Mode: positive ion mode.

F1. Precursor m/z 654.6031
[636.5925, 100] = C40H78NO4+ (loss of H2O)
[60.0452, 65] = C2H6NO+
[280.2636, 61] = C18H34NO+
[262.2529, 58] = C18H32N+
[298.2740, 31] = C18H36NO2+
[618.5820, 27] = C40H76NO3+ (loss of 2 H2O)
[263.2369, 13] = C18H31O+
[245.2264, 13] = C18H29+
[356.3516, 11] = C22H46NO2+
[654.5998, 10] = precursor
[95.0861, 8] = C7H11+
[109.1014, 6] = C8H13+
[133.1015, 6] = C10H13+
[316.2847, 6] = C18H38NO3+
[600.5721, 5] = C40H74NO2+ (loss of 3 H2O)
[121.1016, 5] = C9H13+
[81.0705, 4] = C6H9+
[250.2526, 4] = C17H32N+
[107.0860, 4]
[97.1017, 4]
[123.1169, 4]
[83.0862, 4]
Result: Ion C40H80NO5+, likely [M+H]+ of C40H79NO5; structure open. Likely class: Sphingolipids. Estimated probability 1.00. Observed at 482 s.

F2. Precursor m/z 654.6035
[636.5925, 100] = C40H78NO4+ (loss of H2O)
[280.2636, 64] = C18H34NO+
[60.0452, 59] = C2H6NO+
[262.2530, 55] = C18H32N+
[298.2739, 27] = C18H36NO2+
[618.5809, 22] = C40H76NO3+ (loss of 2 H2O)
[263.2364, 13] = C18H31O+
[245.2263, 12] = C18H29+
[356.3527, 11] = C22H46NO2+
[654.6049, 8] = precursor
[600.5701, 5] = C40H74NO2+ (loss of 3 H2O)
[119.0857, 5] = C9H11+
[81.0705, 5] = C6H9+
[95.0861, 5] = C7H11+
[121.1012, 5] = C9H13+
[109.1016, 4] = C8H13+
[250.2520, 4] = C17H32N+
[90.0556, 4] = C3H8NO2+
[107.0858, 4] = C8H11+
[133.1012, 4]
[69.0705, 4]
[97.1015, 4]
Result: Ion C40H80NO5+, likely [M+H]+ of C40H79NO5; structure open. Likely class: Sphingolipids. Estimated probability 1.00. Observed at 483 s.

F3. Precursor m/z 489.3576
[127.1119, 100] = C8H15O+
[125.0962, 58] = C8H13O+
[155.1066, 51] = C9H15O2+
[109.1015, 32] = C8H13+
[183.1378, 31] = C11H19O2+
[119.0857, 31] = C9H11+
[161.1324, 30] = C12H17+
[95.0860, 28] = C7H11+
[71.0498, 28] = C4H7O+
[93.0703, 25] = C7H9+
[107.0858, 24] = C8H11+
[121.1013, 23] = C9H13+
[147.1168, 22] = C11H15+
[159.1168, 21] = C12H15+
[81.0704, 21] = C6H9+
[133.1012, 21] = C10H13+
[149.1325, 20] = C11H17+
[147.0805, 19] = C10H11O+
[135.1169, 19] = C10H15+
[435.3256, 18] = C30H43O2+ (loss of 3 H2O)
[165.1274, 18] = C11H17O+
[173.1324, 18] = C13H17+
Result: Ion formula C30H49O5+; adduct and structure open. Estimated probability 1.00. Observed at 484 s.

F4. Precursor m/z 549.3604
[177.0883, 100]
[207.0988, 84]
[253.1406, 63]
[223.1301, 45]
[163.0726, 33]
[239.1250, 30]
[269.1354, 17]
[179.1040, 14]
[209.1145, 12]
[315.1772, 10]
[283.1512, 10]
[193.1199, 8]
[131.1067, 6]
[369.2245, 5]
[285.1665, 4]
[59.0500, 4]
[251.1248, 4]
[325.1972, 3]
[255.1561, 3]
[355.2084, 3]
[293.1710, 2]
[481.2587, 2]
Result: Not annotated. Observed at 484 s.

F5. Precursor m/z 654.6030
[636.5925, 100] = C40H78NO4+ (loss of H2O)
[60.0452, 58] = C2H6NO+
[280.2634, 55] = C18H34NO+
[262.2529, 52] = C18H32N+
[298.2739, 26] = C18H36NO2+
[618.5807, 23] = C40H76NO3+ (loss of 2 H2O)
[263.2368, 15] = C18H31O+
[356.3524, 10] = C22H46NO2+
[245.2263, 10] = C18H29+
[654.6023, 9] = precursor
[95.0860, 7] = C7H11+
[316.2841, 6] = C18H38NO3+
[81.0704, 6] = C6H9+
[97.1016, 5] = C7H13+
[250.2531, 5] = C17H32N+
[600.5718, 5] = C40H74NO2+ (loss of 3 H2O)
[121.1015, 5] = C9H13+
[83.0860, 5] = C6H11+
[133.1013, 5] = C10H13+
[119.0857, 4] = C9H11+
[90.0553, 4] = C3H8NO2+
[107.0857, 4] = C8H11+
Result: Ion C40H80NO5+, likely [M+H]+ of C40H79NO5; structure open. Likely class: Sphingolipids. Estimated probability 1.00. Observed at 486 s.

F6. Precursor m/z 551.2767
[191.1066, 100] = C12H15O2+
[98.9845, 94] = H4O4P+
[155.0467, 21] = C4H12O4P+
[173.0961, 11] = C12H13O+
[135.0805, 9] = C9H11O+
[211.1091, 9] = C8H20O4P+
[161.0960, 8] = C11H13O+
[305.1536, 2]
[155.0105, 2]
Result: Ion formula C29H44O8P+; adduct and structure open. Estimated probability 0.91. Observed at 486 s.

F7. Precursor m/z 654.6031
[636.5921, 100] = C40H78NO4+ (loss of H2O)
[60.0452, 64] = C2H6NO+
[280.2636, 62] = C18H34NO+
[262.2529, 62] = C18H32N+
[298.2740, 31] = C18H36NO2+
[618.5822, 25] = C40H76NO3+ (loss of 2 H2O)
[245.2261, 12] = C18H29+
[356.3525, 11] = C22H46NO2+
[263.2373, 11] = C18H31O+
[81.0704, 8] = C6H9+
[600.5723, 6] = C40H74NO2+ (loss of 3 H2O)
[95.0858, 6] = C7H11+
[133.1010, 6] = C10H13+
[109.1016, 6] = C8H13+
[316.2838, 5] = C18H38NO3+
[121.1014, 5] = C9H13+
[398.3613, 5] = C24H48NO3+
[97.1015, 4] = C7H13+
[90.0554, 4] = C3H8NO2+
[135.1171, 4] = C10H15+
[93.0704, 4] = C7H9+
[119.0859, 4]
Result: Ion C40H80NO5+, likely [M+H]+ of C40H79NO5; structure open. Likely class: Sphingolipids. Estimated probability 1.00. Observed at 487 s.

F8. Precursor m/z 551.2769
[98.9845, 100] = H4O4P+
[191.1066, 73] = C12H15O2+
[155.0467, 22] = C4H12O4P+
[161.0960, 17] = C11H13O+
[211.1093, 10] = C8H20O4P+
[135.0804, 8] = C9H11O+
[173.0961, 8] = C12H13O+
[293.1536, 2]
Result: Ion formula C29H44O8P+; adduct and structure open. Estimated probability 0.91. Observed at 488 s.

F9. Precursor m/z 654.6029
[636.5920, 100] = C40H78NO4+ (loss of H2O)
[280.2634, 69] = C18H34NO+
[60.0452, 66] = C2H6NO+
[262.2529, 59] = C18H32N+
[298.2739, 31] = C18H36NO2+
[618.5817, 28] = C40H76NO3+ (loss of 2 H2O)
[263.2366, 16] = C18H31O+
[654.6007, 13] = precursor
[356.3525, 12] = C22H46NO2+
[245.2264, 12] = C18H29+
[95.0860, 8] = C7H11+
[81.0705, 7] = C6H9+
[316.2849, 7] = C18H38NO3+
[600.5706, 7] = C40H74NO2+ (loss of 3 H2O)
[133.1012, 7] = C10H13+
[90.0555, 5] = C3H8NO2+
[119.0860, 5] = C9H11+
[109.1016, 5] = C8H13+
[121.1016, 5] = C9H13+
[398.3622, 5] = C24H48NO3+
[83.0861, 4] = C6H11+
[250.2528, 4] = C17H32N+
Result: Ion C40H80NO5+, likely [M+H]+ of C40H79NO5; structure open. Likely class: Sphingolipids. Estimated probability 1.00. Observed at 488 s.

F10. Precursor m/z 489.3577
[127.1118, 100] = C8H15O+
[125.0962, 60] = C8H13O+
[155.1066, 56] = C9H15O2+
[109.1015, 35] = C8H13+
[161.1324, 34] = C12H17+
[119.0857, 30] = C9H11+
[183.1379, 29] = C11H19O2+
[71.0498, 28] = C4H7O+
[121.1013, 27] = C9H13+
[95.0860, 26] = C7H11+
[147.1167, 24] = C11H15+
[107.0858, 23] = C8H11+
[149.1325, 23] = C11H17+
[93.0703, 22] = C7H9+
[159.1167, 21] = C12H15+
[135.1169, 20] = C10H15+
[133.1011, 20] = C10H13+
[81.0705, 19] = C6H9+
[435.3250, 18] = C30H43O2+ (loss of 3 H2O)
[453.3372, 17] = C30H45O3+ (loss of 2 H2O)
[147.0804, 17] = C10H11O+
[145.1011, 16] = C11H13+
Result: Ion formula C30H49O5+; adduct and structure open. Estimated probability 1.00. Observed at 490 s.

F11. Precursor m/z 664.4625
[89.0602, 100] = C4H9O2+
[133.0860, 93] = C6H13O3+
[277.2158, 50] = C18H29O2+
[57.0707, 38] = C4H9+
[177.1122, 27] = C8H17O4+
[233.1902, 27]
[87.0446, 18] = C4H7O2+
[647.4373, 18] = C34H63O11+ (loss of NH3)
[165.0909, 16] = C10H13O2+
[131.0707, 14] = C6H11O3+
[321.2426, 11] = C20H33O3+
[496.2687, 11]
[121.0649, 11] = C8H9O+
[175.0967, 10] = C8H15O4+
[147.0806, 8] = C10H11O+
[209.1167, 8] = C12H17O3+
[552.3297, 7]
[608.3949, 7]
[535.3125, 6]
[303.2315, 6] = C20H31O2+
[211.1323, 5] = C12H19O3+
[221.1384, 5] = C10H21O5+
Result: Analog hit: Nonoxynol-9 | CCCCCCCCCc1ccc(OCCOCCOCCOCCOCCOCCOCCOCCOCCO)cc1 | [M+NH4]+ | delta +30.0106 | +CH2O. Likely C34H62O11, observed as [M+NH4]+. The scaffold is a hypothesis. Observed at 491 s.

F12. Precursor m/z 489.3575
[127.1119, 100] = C8H15O+
[109.1015, 58] = C8H13+
[155.1067, 56] = C9H15O2+
[95.0860, 56] = C7H11+
[125.0961, 54] = C8H13O+
[161.1326, 49] = C12H17+
[489.3640, 42]
[119.0857, 39] = C9H11+
[107.0858, 37] = C8H11+
[135.1169, 37] = C10H15+
[121.1015, 36] = C9H13+
[147.1167, 35] = C11H15+
[93.0705, 35] = C7H9+
[81.0705, 35] = C6H9+
[183.1378, 34] = C11H19O2+
[149.1325, 32] = C11H17+
[159.1169, 30] = C12H15+
[173.1322, 29] = C13H17+
[435.3263, 28] = C30H43O2+ (loss of 3 H2O)
[133.1010, 28] = C10H13+
[71.0498, 26] = C4H7O+
[471.3328, 23]
Result: Ion formula C30H49O5+; adduct and structure open. Estimated probability 1.00. Observed at 491 s.

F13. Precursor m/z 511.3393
[511.3393, 100] = precursor
[493.3288, 55] = C30H46NaO4+ (loss of H2O)
[449.3390, 20] = C29H46NaO2+ (loss of CH2O3)
[470.3319, 13]
[330.1758, 1]
[469.3266, 1]
Result: Ion C30H48NaO5+, likely [M+Na]+ of C30H48O5; structure open. Estimated probability 0.97. Observed at 491 s.

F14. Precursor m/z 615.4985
[615.4987, 100] = precursor
[337.2736, 18] = C21H37O3+
[95.0860, 16] = C7H11+
[597.4866, 16] = C39H65O4+ (loss of H2O)
[335.2577, 16] = C21H35O3+
[81.0704, 14] = C6H9+
[261.2206, 14] = C18H29O+
[109.1016, 13] = C8H13+
[121.1013, 10] = C9H13+
[135.1171, 10] = C10H15+
[133.1013, 8] = C10H13+
[523.4506, 8] = C36H59O2+ (loss of C3H8O3)
[67.0550, 7] = C5H7+
[161.1325, 7] = C12H17+
[149.1324, 7] = C11H17+
[123.1169, 7] = C9H15+
[259.2055, 6] = C18H27O+
[107.0860, 6] = C8H11+
[147.1168, 6] = C11H15+
[69.0706, 6] = C5H9+
[93.0703, 6] = C7H9+
[97.1015, 6] = C7H13+
Result: Ion C39H67O5+, likely [M+H]+ of C39H66O5; structure open. Likely class: Glycerolipids. Estimated probability 0.96. Observed at 492 s.

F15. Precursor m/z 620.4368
[89.0602, 100] = C4H9O2+
[133.0860, 82] = C6H13O3+
[277.2160, 52] = C18H29O2+
[57.0707, 32] = C4H9+
[177.1123, 29] = C8H17O4+
[233.1894, 28] = C16H25O+
[620.4368, 24] = precursor
[603.4092, 19] = C32H59O10+ (loss of NH3)
[87.0445, 17] = C4H7O2+
[165.0913, 16] = C10H13O2+
[491.2870, 12] = C24H43O10+
[321.2431, 10] = C20H33O3+
[209.1176, 10] = C12H17O3+
[121.0650, 8] = C8H9O+
[131.0703, 8] = C6H11O3+
[147.0803, 8] = C10H11O+
[221.1376, 5] = C10H21O5+
[259.2061, 5] = C18H27O+
[149.0961, 5] = C10H13O+
[175.0958, 4] = C8H15O4+
[235.1324, 4]
[602.5162, 3]
Result: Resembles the [M+NH4]+ spectrum of Nonoxynol-9 (CCCCCCCCCc1ccc(OCCOCCOCCOCCOCCOCCOCCOCCOCCO)cc1, m/z 634.4525); the precursor differs by -CH2. Formula C32H58O10, [M+NH4]+. Suggests one CH2 fewer (demethylated form or lower homolog). The scaffold is a hypothesis. Observed at 492 s.

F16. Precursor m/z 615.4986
[615.4985, 100] = precursor
[337.2736, 17] = C21H37O3+
[335.2576, 15] = C21H35O3+
[81.0704, 14] = C6H9+
[261.2211, 13] = C18H29O+
[95.0860, 12] = C7H11+
[597.4890, 12] = C39H65O4+ (loss of H2O)
[109.1018, 11] = C8H13+
[121.1013, 9] = C9H13+
[135.1168, 8] = C10H15+
[149.1322, 7] = C11H17+
[339.2905, 7] = C21H39O3+
[523.4503, 7] = C36H59O2+ (loss of C3H8O3)
[83.0860, 6] = C6H11+
[259.2060, 6] = C18H27O+
[133.1013, 6] = C10H13+
[123.1168, 6] = C9H15+
[69.0705, 6] = C5H9+
[541.4618, 6] = C36H61O3+ (loss of C3H6O2)
[147.1167, 5] = C11H15+
[67.0550, 5] = C5H7+
[159.1166, 5] = C12H15+
Result: Ion C39H67O5+, likely [M+H]+ of C39H66O5; structure open. Estimated probability 0.96. Observed at 493 s.

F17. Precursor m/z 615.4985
[615.4983, 100] = precursor
[337.2735, 23] = C21H37O3+
[95.0859, 15] = C7H11+
[335.2583, 15] = C21H35O3+
[597.4884, 14] = C39H65O4+ (loss of H2O)
[261.2214, 14] = C18H29O+
[81.0704, 14] = C6H9+
[109.1014, 12] = C8H13+
[123.1170, 9] = C9H15+
[523.4510, 9] = C36H59O2+ (loss of C3H8O3)
[121.1013, 8] = C9H13+
[135.1166, 8] = C10H15+
[67.0549, 8] = C5H7+
[83.0860, 8] = C6H11+
[147.1169, 7] = C11H15+
[259.2043, 7]
[149.1323, 7] = C11H17+
[133.1012, 6] = C10H13+
[541.4612, 6] = C36H61O3+ (loss of C3H6O2)
[69.0706, 6] = C5H9+
[163.1487, 6] = C12H19+
[119.0853, 5] = C9H11+
Result: Ion C39H67O5+, likely [M+H]+ of C39H66O5; structure open. Likely class: Glycerolipids. Estimated probability 0.96. Observed at 494 s.

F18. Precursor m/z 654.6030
[636.5923, 100] = C40H78NO4+ (loss of H2O)
[60.0452, 63] = C2H6NO+
[280.2635, 62] = C18H34NO+
[262.2528, 56] = C18H32N+
[298.2740, 28] = C18H36NO2+
[618.5815, 25] = C40H76NO3+ (loss of 2 H2O)
[263.2369, 15] = C18H31O+
[356.3521, 13] = C22H46NO2+
[245.2264, 10] = C18H29+
[654.6017, 9] = precursor
[600.5698, 6]
[95.0859, 6] = C7H11+
[81.0705, 6] = C6H9+
[119.0858, 6] = C9H11+
[316.2839, 6] = C18H38NO3+
[250.2530, 5] = C17H32N+
[133.1011, 5] = C10H13+
[121.1014, 5] = C9H13+
[90.0555, 4] = C3H8NO2+
[398.3629, 4] = C24H48NO3+
[67.0550, 4]
[97.1017, 4]
Result: Ion C40H80NO5+, likely [M+H]+ of C40H79NO5; structure open. Estimated probability 1.00. Observed at 495 s.

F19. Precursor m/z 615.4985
[615.4991, 100] = precursor
[337.2735, 18] = C21H37O3+
[95.0860, 16] = C7H11+
[81.0705, 15] = C6H9+
[261.2214, 14] = C18H29O+
[335.2580, 14] = C21H35O3+
[597.4869, 13] = C39H65O4+ (loss of H2O)
[109.1015, 12] = C8H13+
[149.1329, 8] = C11H17+
[523.4521, 8] = C36H59O2+ (loss of C3H8O3)
[83.0862, 8] = C6H11+
[121.1014, 8] = C9H13+
[123.1171, 7] = C9H15+
[133.1013, 7] = C10H13+
[135.1171, 7] = C10H15+
[67.0549, 7] = C5H7+
[259.2052, 6] = C18H27O+
[339.2906, 6] = C21H39O3+
[163.1485, 6] = C12H19+
[107.0859, 6] = C8H11+
[145.1012, 5] = C11H13+
[147.1168, 5] = C11H15+
Result: Ion C39H67O5+, likely [M+H]+ of C39H66O5; structure open. Likely class: Glycerolipids. Estimated probability 0.95. Observed at 496 s.

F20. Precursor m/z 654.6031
[636.5921, 100] = C40H78NO4+ (loss of H2O)
[60.0452, 65] = C2H6NO+
[280.2635, 63] = C18H34NO+
[262.2528, 59] = C18H32N+
[298.2740, 31] = C18H36NO2+
[618.5826, 24] = C40H76NO3+ (loss of 2 H2O)
[263.2362, 12] = C18H31O+
[245.2261, 12] = C18H29+
[356.3516, 10] = C22H46NO2+
[654.5988, 7] = precursor
[317.2088, 6]
[119.0858, 6] = C9H11+
[600.5722, 5] = C40H74NO2+ (loss of 3 H2O)
[316.2844, 5] = C18H38NO3+
[95.0860, 5] = C7H11+
[81.0705, 5] = C6H9+
[109.1014, 5] = C8H13+
[97.1014, 5] = C7H13+
[121.1014, 5] = C9H13+
[250.2533, 4] = C17H32N+
[318.2120, 4]
[398.3621, 4] = C24H48NO3+
Result: Ion C40H80NO5+, likely [M+H]+ of C40H79NO5; structure open. Likely class: Sphingolipids. Estimated probability 1.00. Observed at 496 s.

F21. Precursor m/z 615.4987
[615.4988, 100] = precursor
[337.2739, 20] = C21H37O3+
[597.4865, 15] = C39H65O4+ (loss of H2O)
[261.2214, 14] = C18H29O+
[81.0704, 14] = C6H9+
[335.2581, 13] = C21H35O3+
[95.0859, 12] = C7H11+
[109.1015, 11] = C8H13+
[135.1171, 9] = C10H15+
[121.1015, 8] = C9H13+
[523.4504, 8] = C36H59O2+ (loss of C3H8O3)
[161.1328, 7] = C12H17+
[539.2415, 7]
[259.2054, 7] = C18H27O+
[149.1324, 7] = C11H17+
[67.0550, 6] = C5H7+
[133.1012, 6] = C10H13+
[97.1016, 6] = C7H13+
[83.0862, 6] = C6H11+
[107.0860, 6] = C8H11+
[123.1170, 6] = C9H15+
[147.1167, 6] = C11H15+
Result: Ion C39H67O5+, likely [M+H]+ of C39H66O5; structure open. Estimated probability 0.95. Observed at 497 s.

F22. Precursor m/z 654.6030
[636.5922, 100] = C40H78NO4+ (loss of H2O)
[60.0452, 63] = C2H6NO+
[262.2530, 56] = C18H32N+
[280.2633, 55] = C18H34NO+
[298.2739, 32] = C18H36NO2+
[618.5813, 26] = C40H76NO3+ (loss of 2 H2O)
[263.2367, 13] = C18H31O+
[245.2268, 10] = C18H29+
[356.3514, 9] = C22H46NO2+
[654.5993, 7] = precursor
[95.0861, 7] = C7H11+
[81.0704, 7] = C6H9+
[317.2089, 6]
[83.0860, 5] = C6H11+
[109.1015, 5] = C8H13+
[133.1010, 5] = C10H13+
[121.1014, 5] = C9H13+
[316.2852, 5] = C18H38NO3+
[90.0554, 5] = C3H8NO2+
[318.2131, 5]
[97.1014, 4] = C7H13+
[71.0862, 4] = C5H11+
Result: Ion C40H80NO5+, likely [M+H]+ of C40H79NO5; structure open. Likely class: Sphingolipids. Estimated probability 1.00. Observed at 497 s.

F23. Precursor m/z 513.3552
[513.3548, 100] = precursor
[495.3442, 52] = C30H48NaO4+ (loss of H2O)
[451.3545, 18] = C29H48NaO2+ (loss of CH2O3)
Result: Ion formula C30H50NaO5+; adduct and structure open. Estimated probability 0.93. Observed at 502 s.

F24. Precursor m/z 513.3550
[513.3550, 100] = precursor
[495.3443, 19] = C30H48NaO4+ (loss of H2O)
[451.3548, 15] = C29H48NaO2+ (loss of CH2O3)
[455.1514, 1]
[107.9861, 1]
Result: Ion formula C30H50NaO5+; adduct and structure open. Estimated probability 0.96. Observed at 504 s.

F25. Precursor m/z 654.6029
[636.5922, 100] = C40H78NO4+ (loss of H2O)
[280.2635, 63] = C18H34NO+
[60.0452, 62] = C2H6NO+
[262.2529, 56] = C18H32N+
[298.2741, 31] = C18H36NO2+
[618.5822, 24] = C40H76NO3+ (loss of 2 H2O)
[263.2374, 14] = C18H31O+
[356.3521, 12] = C22H46NO2+
[654.5988, 9] = precursor
[245.2265, 9] = C18H29+
[95.0861, 8] = C7H11+
[317.2086, 6]
[316.2827, 6]
[318.2128, 6]
[98.9845, 6]
[600.5704, 5] = C40H74NO2+ (loss of 3 H2O)
[81.0703, 5] = C6H9+
[109.1015, 5] = C8H13+
[90.0553, 5] = C3H8NO2+
[83.0862, 5] = C6H11+
[57.0706, 4] = C4H9+
[133.1015, 4] = C10H13+
Result: Ion C40H80NO5+, likely [M+H]+ of C40H79NO5; structure open. Likely class: Sphingolipids. Estimated probability 1.00. Observed at 505 s.

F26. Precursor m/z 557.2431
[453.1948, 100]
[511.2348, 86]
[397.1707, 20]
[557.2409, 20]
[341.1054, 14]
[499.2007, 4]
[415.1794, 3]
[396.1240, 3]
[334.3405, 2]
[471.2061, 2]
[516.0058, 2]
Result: Unassigned. Observed at 509 s.

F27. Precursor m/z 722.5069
[89.0602, 100] = C4H9O2+
[133.0861, 77] = C6H13O3+
[291.2313, 41] = C19H31O2+
[85.1016, 30] = C6H13+
[71.0862, 30] = C5H11+
[247.2062, 28] = C17H27O+
[177.1121, 27] = C8H17O4+
[334.3487, 20] = C23H44N+
[87.0447, 19] = C4H7O2+
[131.0703, 18] = C6H11O3+
[334.3082, 13]
[165.0915, 12] = C10H13O2+
[386.4757, 8]
[670.3845, 8]
[57.0707, 8] = C4H9+
[149.0963, 7] = C10H13O+
[73.0655, 7] = C4H9O+
[585.0761, 7]
[147.0813, 7] = C10H11O+
[317.0513, 7] = C12H13O10+
[82.9356, 7]
[389.9932, 7]
Result: Ion formula C37H72NO12+; adduct and structure open. Likely class: Phenol ethers. Estimated probability 0.98. Observed at 512 s.

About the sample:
Source: Rhus copallinum
Acquired on: Orbitrap Fusion
Sample metadata: material: stem; setting: botanical garden, adult live plants
Project: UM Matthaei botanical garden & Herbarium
